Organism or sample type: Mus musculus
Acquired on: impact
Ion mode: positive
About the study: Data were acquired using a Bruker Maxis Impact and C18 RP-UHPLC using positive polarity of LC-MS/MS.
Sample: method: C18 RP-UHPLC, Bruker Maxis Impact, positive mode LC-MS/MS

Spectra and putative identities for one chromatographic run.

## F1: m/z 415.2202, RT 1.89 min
Dominant (over 30%) | 187.1083 [C8H15N2O3+], 201.1238 [C9H17N2O3+]
Intermediate (5 to 30%) | 70.0659 [C4H8N+], 120.0807, 129.1031, 136.0775, 141.1039, 147.1159, 156.1024 [C8H14NO2+], 188.1086 [C12H14NO+], 202.1246
Minor (up to 5%) | 84.0459, 84.0811, 86.0982, 184.0987
Annotation?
Likely formula C18H30N4O7 ([M+H]+, ion C18H31N4O7+). (p = 0.98).
Candidates for C18H30N4O7 [M+H]+, with the chance of each: CCC(C)C(NC(=O)C(N)CC(=O)O)C(=O)N1CCCC1C(=O)NC(C)C(=O)O (in silico) 8%; CC(C)CC(NC(=O)C(N)CC(=O)O)C(=O)N1CCCC1C(=O)NC(C)C(=O)O (in silico) 4%; none of these 88%

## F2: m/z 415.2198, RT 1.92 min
Dominant (over 30%) | 187.1083 [C8H15N2O3+], 201.1234 [C9H17N2O3+]
Intermediate (5 to 30%) | 70.0670, 86.0975 [C5H12N+], 141.1024 [C7H13N2O+], 156.1021 [C8H14NO2+], 183.1139 [C9H15N2O2+], 188.1112
Minor (up to 5%) | 136.0772, 184.0977 [C9H14NO3+], 202.1263, 229.1187
What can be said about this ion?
Likely formula C18H30N4O7 ([M+H]+, ion C18H31N4O7+). (p = 0.99).
Candidates for C18H30N4O7 [M+H]+, with the chance of each: CCC(C)C(NC(=O)C(N)CC(=O)O)C(=O)N1CCCC1C(=O)NC(C)C(=O)O (in silico) 8%; CC(C)CC(NC(=O)C(N)CC(=O)O)C(=O)N1CCCC1C(=O)NC(C)C(=O)O (in silico) 4%; none of these 88%

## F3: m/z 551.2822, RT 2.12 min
Dominant (over 30%) | 120.0813, 204.1351 [C8H18N3O3+], 291.1674 [C11H23N4O5+], 551.2824 [C25H39N6O8+ (precursor)]
Intermediate (5 to 30%) | 121.0845, 129.1030, 130.0864 [C6H12NO2+], 147.1136 [C6H15N2O2+], 186.1258, 205.1385, 207.1141 [C11H15N2O2+], 217.0972 [C12H13N2O2+], 261.1245 [C14H17N2O3+], 274.1183, 292.1707, 330.1436, 438.2361 [C20H32N5O6+], 439.2382
Minor (up to 5%) | 84.0830, 187.1060, 235.1106, 273.1575 [C11H21N4O4+], 320.1620, 331.1481, 348.1553, 387.1666, 420.2227, 533.2695
Best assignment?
Likely formula C25H38N6O8 ([M+H]+, ion C25H39N6O8+). Class: Polypeptides. (p = 0.93).
Candidates for C25H38N6O8 [M+H]+, with the chance of each: CC(=O)NC(C)C(=O)NC(Cc1ccccc1)C(=O)NC(CO)C(=O)NCC(=O)NC(CCCCN)C(=O)O (in silico) 21%; none of these 79%

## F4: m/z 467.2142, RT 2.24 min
Dominant (over 30%) | 102.0557 [C4H8NO2+], 166.0867 [C9H12NO2+], 173.0921 [C7H13N2O3+], 201.0872 [C8H13N2O4+], 267.1342 [C13H19N2O4+]
Intermediate (5 to 30%) | 74.0618, 84.0454 [C4H6NO+], 110.0704, 120.0811, 136.0756, 140.0699, 155.0823 [C7H11N2O2+], 167.0893, 174.0956, 185.0910, 202.0902, 203.1156, 213.0889, 221.1270, 231.1106, 249.1231, 250.1283, 268.1363, 277.1179, 284.1246 [C12H18N3O5+], 302.1334, 360.1569 [C18H22N3O5+], 378.1674 [C18H24N3O6+ loss of C3H7NO2]
Identity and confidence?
Likely formula C21H30N4O8 ([M+H]+, ion C21H31N4O8+). (p = 1.00).
Candidates for C21H30N4O8 [M+H]+, with the chance of each: CC(N)C(=O)NC(CCC(=O)O)C(=O)NC(C(=O)NC(Cc1ccccc1)C(=O)O)C(C)O 22%; none of these 78%

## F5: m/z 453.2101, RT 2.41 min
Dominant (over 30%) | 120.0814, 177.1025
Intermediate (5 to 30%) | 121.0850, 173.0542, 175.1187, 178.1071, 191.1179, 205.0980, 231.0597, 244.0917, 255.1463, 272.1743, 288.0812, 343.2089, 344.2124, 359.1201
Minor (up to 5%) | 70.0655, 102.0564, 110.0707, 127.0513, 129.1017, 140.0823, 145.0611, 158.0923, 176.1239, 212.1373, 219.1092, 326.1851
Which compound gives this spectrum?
No annotation.

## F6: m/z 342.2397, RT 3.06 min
Dominant (over 30%) | 86.0979, 110.0724 [C5H8N3+], 229.1559 [C11H21N2O3+]
Intermediate (5 to 30%) | 70.0666, 84.0841, 91.0548 [C7H7+], 103.0556, 120.0820, 129.1023, 132.1039, 136.0771, 141.1011, 142.1222 [C8H16NO+], 178.1359, 183.1496 [C10H19N2O+], 187.1440 [C9H19N2O2+], 223.1576, 230.1591, 233.1510 [C10H21N2O4+], 251.1482
Minor (up to 5%) | 130.0622 [C4H8N3O2+], 132.0812 [C9H10N+], 159.0919 [C10H11N2+], 166.0622 [C7H8N3O2+], 169.1341 [C9H17N2O+], 175.1186, 201.1254, 279.1386
Annotation?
Likely formula C17H31N3O4 ([M+H]+, ion C17H32N3O4+). (p = 0.94)

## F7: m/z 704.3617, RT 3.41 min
Dominant (over 30%) | 120.0811, 165.1028 [C9H13N2O+], 201.0875 [C8H13N2O4+], 229.1552 [C11H21N2O3+], 276.1348 [C14H18N3O3+], 348.1556 [C17H22N3O5+], 365.1828, 476.2146 [C22H30N5O7+]
Intermediate (5 to 30%) | 101.0716 [C4H9N2O+], 121.0841, 132.1019 [C6H14NO2+], 173.0927 [C7H13N2O3+], 202.0909, 209.0927 [C10H13N2O3+], 230.1587, 259.1081 [C14H15N2O3+], 277.1379, 339.2042 [C16H27N4O4+], 340.1889, 349.1591, 357.2142, 366.1865, 387.1661, 405.1814 [C24H25N2O4+], 448.2194, 477.2175, 487.2559, 704.3619 [C33H50N7O10+ (precursor)]
Identity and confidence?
Likely formula C33H49N7O10 ([M+H]+, ion C33H50N7O10+). (p = 0.97)

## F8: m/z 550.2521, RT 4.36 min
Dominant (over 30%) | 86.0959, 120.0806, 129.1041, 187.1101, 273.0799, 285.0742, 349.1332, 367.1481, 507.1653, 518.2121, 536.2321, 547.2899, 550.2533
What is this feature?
No confident match or formula.

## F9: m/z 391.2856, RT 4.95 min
Dominant (over 30%) | 133.1014 [C10H13+], 159.1172 [C12H15+], 337.2528 [C24H33O+ loss of 3 H2O], 355.2649 [C24H35O2+ loss of 2 H2O], 356.2670
Intermediate (5 to 30%) | 95.0858 [C7H11+], 105.0712, 107.0863 [C8H11+], 109.1017 [C8H13+], 119.0846, 121.1013 [C9H13+], 131.0865 [C10H11+], 135.1177 [C10H15+], 145.1016 [C11H13+], 147.1163 [C11H15+], 149.1332 [C11H17+], 160.1212, 161.1331 [C12H17+], 173.1324 [C13H17+], 177.1274 [C12H17O+], 179.0346 [C9H7O4+], 193.1226 [C12H17O2+], 195.1376, 199.1490 [C15H19+], 213.1629, 241.1949 [C18H25+], 319.2435 [C24H31+ loss of H8O4], 373.2747 [C24H37O3+ loss of H2O]
Annotation?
Likely formula C24H38O4 ([M+H]+, ion C24H39O4+). Class: Steroids and steroid derivatives. (p = 0.81).
Candidates, with the chance of each: CC(CCC(=O)O)C1CCC2C3CC(=O)C4CC(O)CCC4(C)C3CCC12C as [M+H]+ 16%; 3beta,7beta-Dihydroxychol-5-en-24-oic Acid, CC(CCC(=O)O)C1CCC2C3C(O)C=C4CC(O)CCC4(C)C3CCC12C as [M+H]+ 6%; Muricholic acid, CC(CCC(=O)O)C1CCC2C3C(O)C(O)C4CC(O)CCC4(C)C3CCC12C as [M+H-H2O]+ 4%; 12alpha-hydroxy-3-oxo-5beta-cholan-24-oate, CC(CCC(=O)O)C1CCC2C3CCC4CC(=O)CCC4(C)C3CC(O)C12C as [M+H]+ 4%; none of these 70%

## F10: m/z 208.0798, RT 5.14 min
Dominant (over 30%) | 165.0244 [C8H7NOS+•], 178.0323 [C9H8NOS+ loss of C2H6], 208.0797 [C11H14NOS+ (precursor)]
Intermediate (5 to 30%) | 167.0235, 179.0346, 192.0496, 193.0568 [C10H11NOS+•]
Minor (up to 5%) | 136.0237, 152.0212, 166.0278
What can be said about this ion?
Likely formula C11H13NOS ([M+H]+, ion C11H14NOS+). (p = 0.96)

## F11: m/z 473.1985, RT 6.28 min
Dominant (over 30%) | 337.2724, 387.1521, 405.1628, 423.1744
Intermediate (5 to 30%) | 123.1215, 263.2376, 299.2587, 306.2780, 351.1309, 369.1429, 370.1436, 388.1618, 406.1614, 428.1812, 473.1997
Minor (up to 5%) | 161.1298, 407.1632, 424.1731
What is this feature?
Unknown.

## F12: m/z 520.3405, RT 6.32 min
Dominant (over 30%) | 184.0736 [C5H15NO4P+]
Intermediate (5 to 30%) | 104.1081 [C5H14NO+], 124.9992, 185.0752, 520.3408 [C26H51NO7P+ (precursor)]
Minor (up to 5%) | 86.0961 [C5H12N+], 313.2746, 337.2779, 433.2407
Which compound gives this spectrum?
Lipid: LPC 18:2 (C26H50NO7P, [M+H]+). The chain is known only by its carbons and double bonds.

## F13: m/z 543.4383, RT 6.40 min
Dominant (over 30%) | 90.0561 [C3H8NO2+], 272.2229 [C15H30NO3+]
Intermediate (5 to 30%) | 183.1749 [C12H23O+], 273.2263
Minor (up to 5%) | 91.0590, 95.0862, 109.1021
Annotation?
Composition C30H59N2O6+; not identified further. (p = 0.99)

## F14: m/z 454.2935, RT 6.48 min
Dominant (over 30%) | 313.2743 [C19H37O3+]
Intermediate (5 to 30%) | 282.2786, 283.2801, 314.2780
Minor (up to 5%) | 95.0879, 109.1020, 155.0083, 216.0645, 239.2327, 315.2763
What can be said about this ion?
[M+H]+ of LPE 16:0, C21H44NO7P (rule-based lipid annotation).

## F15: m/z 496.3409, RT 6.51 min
Dominant (over 30%) | 184.0737 [C5H15NO4P+]
Intermediate (5 to 30%) | 104.1077 [C5H14NO+], 125.0002 [C2H6O4P+], 185.0792, 313.2717, 475.2108, 496.3395 [C24H51NO7P+ (precursor)]
Minor (up to 5%) | 86.0944, 314.2747, 419.1824, 478.3234
Identity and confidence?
lysophosphatidylcholine; LPC 16:0; C24H50NO7P; [M+H]+. The spectrum gives chain length, not branching or attachment site.

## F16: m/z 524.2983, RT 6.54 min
Dominant (over 30%) | 339.2892 [C21H39O3+]
Intermediate (5 to 30%) | 88.0406, 98.9846 [H4O4P+], 155.0102 [C3H8O5P+], 173.0216 [C3H10O6P+], 184.0733, 265.2494, 340.2953, 352.2851 [C21H38NO3+]
Minor (up to 5%) | 70.0303, 106.0478, 109.1023 [C8H13+], 111.1154, 135.1169, 341.2949, 353.2914, 524.2962 [C24H47NO9P+ (precursor)]
Which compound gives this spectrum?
Tentative: LPS 18:1 (C24H46NO9P, [M+H]+).

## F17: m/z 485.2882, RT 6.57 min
Dominant (over 30%) | 313.2741 [C19H37O3+]
Intermediate (5 to 30%) | 98.9844, 155.0105 [C3H8O5P+], 173.0212 [C3H10O6P+], 314.2777
Minor (up to 5%) | 239.2384 [C16H31O+], 247.0580 [C6H16O8P+], 315.2805, 419.1788
Which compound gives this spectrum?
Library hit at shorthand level: LPG 16:0 | C22H45O9P | [M+H]+.

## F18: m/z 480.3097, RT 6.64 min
Dominant (over 30%) | 339.2904 [C21H39O3+]
Intermediate (5 to 30%) | 155.0110 [C3H8O5P+], 308.2958 [C20H38NO+], 309.2990, 340.2931
Minor (up to 5%) | 95.0859, 97.1021, 98.9853, 121.1031, 135.1176, 149.1332, 216.0623, 265.2557, 341.2950
What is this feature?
Level 3: LPE 18:1 | C23H46NO7P | [M+H]+.

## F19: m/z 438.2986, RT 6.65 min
Dominant (over 30%) | 266.2851 [C18H36N+]
Intermediate (5 to 30%) | 267.2907, 284.2967 [C18H38NO+], 285.2983, 420.2869, 438.2981 [C21H45NO6P+ (precursor)]
Minor (up to 5%) | 155.0122, 158.0915, 268.2925, 364.2574
Annotation?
Likely formula C21H44NO6P ([M+H]+, ion C21H45NO6P+). (p = 0.98)
